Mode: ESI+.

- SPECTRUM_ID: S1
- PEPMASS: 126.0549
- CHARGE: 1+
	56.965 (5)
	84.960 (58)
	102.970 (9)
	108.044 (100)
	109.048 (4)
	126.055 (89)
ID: Ion C6H8NO2+, likely [M+H]+ of C6H7NO2; structure open. Likely class: Phenols. (p = 0.95). Retention time: 0.3 min.
Peaks: 126.055 precursor; 108.044 C6H6NO+ (loss of H2O)
Structure candidates for C6H7NO2 [M+H]+, most likely first: 15% 4-aminobenzene-1,3-diol, Nc1ccc(O)cc1O; 12% 4-Aminocatechol, Nc1ccc(O)c(O)c1; 7% 3-aminobenzene-1,2-diol, Nc1cccc(O)c1O; 5% 2-aminobenzene-1,3-diol, Nc1c(O)cccc1O; 4% aminohydroquinone, Nc1cc(O)ccc1O; 57% not listed

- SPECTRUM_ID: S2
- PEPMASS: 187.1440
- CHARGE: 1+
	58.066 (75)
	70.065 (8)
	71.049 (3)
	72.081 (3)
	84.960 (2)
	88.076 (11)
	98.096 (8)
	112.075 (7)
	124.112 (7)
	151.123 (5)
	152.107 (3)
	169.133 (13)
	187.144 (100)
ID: Composition C9H19N2O2+; not identified further. (p = 0.99). Retention time: 0.3 min.
Peaks: 187.144 precursor; 169.133 C9H17N2O+ (loss of H2O); 152.107 C9H14NO+ (loss of H2O + NH3); 151.123 C9H15N2+ (loss of 2 H2O); 124.112 C8H14N+ (loss of CH5NO2); 112.075 C6H10NO+ (loss of C3H9NO); 98.096 C6H12N+ (loss of C3H7NO2); 88.076 C4H10NO+ (loss of C5H9NO); 70.065 C4H8N+ (loss of C5H11NO2); 58.066 C3H8N+ (loss of C6H11NO2)

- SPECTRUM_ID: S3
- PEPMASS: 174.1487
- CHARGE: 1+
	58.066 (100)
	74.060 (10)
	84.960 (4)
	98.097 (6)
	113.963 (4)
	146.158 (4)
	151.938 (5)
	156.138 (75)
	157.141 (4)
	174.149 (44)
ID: Ion C9H20NO2+, likely [M+H]+ of C9H19NO2; structure open. (p = 0.83). Retention time: 0.3 min.
Peaks: 174.149 precursor; 156.138 C9H18NO+ (loss of H2O); 98.097 C6H12N+ (loss of C3H8O2); 74.060 C3H8NO+ (loss of C6H12O); 58.066 C3H8N+ (loss of C6H12O2)

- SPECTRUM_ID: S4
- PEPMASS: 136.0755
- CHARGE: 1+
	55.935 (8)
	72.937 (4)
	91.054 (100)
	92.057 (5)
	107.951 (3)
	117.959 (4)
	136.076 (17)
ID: Composition C8H10NO+; not identified further. (p = 0.99). Retention time: 1.5 min.
Peaks: 136.076 precursor; 91.054 C7H7+ (loss of CH3NO)

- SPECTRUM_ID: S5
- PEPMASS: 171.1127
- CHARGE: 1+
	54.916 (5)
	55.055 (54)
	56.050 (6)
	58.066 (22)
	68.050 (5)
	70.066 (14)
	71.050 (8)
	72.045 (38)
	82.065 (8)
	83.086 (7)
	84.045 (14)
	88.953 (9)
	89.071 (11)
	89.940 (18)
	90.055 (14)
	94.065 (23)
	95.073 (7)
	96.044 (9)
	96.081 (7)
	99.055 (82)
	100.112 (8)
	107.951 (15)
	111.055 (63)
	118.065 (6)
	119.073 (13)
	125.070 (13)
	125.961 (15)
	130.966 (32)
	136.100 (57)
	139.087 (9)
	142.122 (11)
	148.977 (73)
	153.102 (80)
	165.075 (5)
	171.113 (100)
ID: Composition C8H15N2O2+; not identified further. (p = 0.96). Retention time: 2.3 min.
Peaks: 171.113 precursor; 153.102 C8H13N2O+ (loss of H2O); 139.087 C7H11N2O+ (loss of CH4O); 136.100 C8H12N2+•; 125.070 C6H9N2O+ (loss of C2H6O); 119.073 C8H9N+•; 118.065 C8H8N+ (loss of 2 H2O + NH3); 111.055 C5H7N2O+ (loss of C3H8O); 100.112 C6H14N+ (loss of C2HNO2); 99.055 C4H7N2O+ (loss of C4H8O); 96.081 C6H10N+ (loss of C2H5NO2); 96.044 C5H6NO+ (loss of C3H9NO); 94.065 C6H8N+ (loss of C2H7NO2); 90.055 C3H8NO2+ (loss of C5H7N); 89.071 C3H9N2O+ (loss of C5H6O); 84.045 C4H6NO+ (loss of C4H9NO); 83.086 C6H11+ (loss of C2H4N2O2); 82.065 C5H8N+ (loss of C3H7NO2); 72.045 C3H6NO+ (loss of C5H9NO); 71.050 C4H7O+ (loss of C4H8N2O); 70.066 C4H8N+ (loss of C4H7NO2); 68.050 C4H6N+ (loss of C4H9NO2); 58.066 C3H8N+ (loss of C5H7NO2); 56.050 C3H6N+ (loss of C5H9NO2); 55.055 C4H7+ (loss of C4H8N2O2)

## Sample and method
Species: Marinobacter
MS platform: Q Exactive
Study design: Small molecules were examined in the inhibitory zone of Marinobacter cultures. Cultures appear to be grown with and without 3 mM iron, with A and B series replicates, and compared by LC-MS/MS.
Preparation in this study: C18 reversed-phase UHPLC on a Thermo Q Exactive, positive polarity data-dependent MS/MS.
Study: Bacterial inhibitory zone exp 20190118
Repository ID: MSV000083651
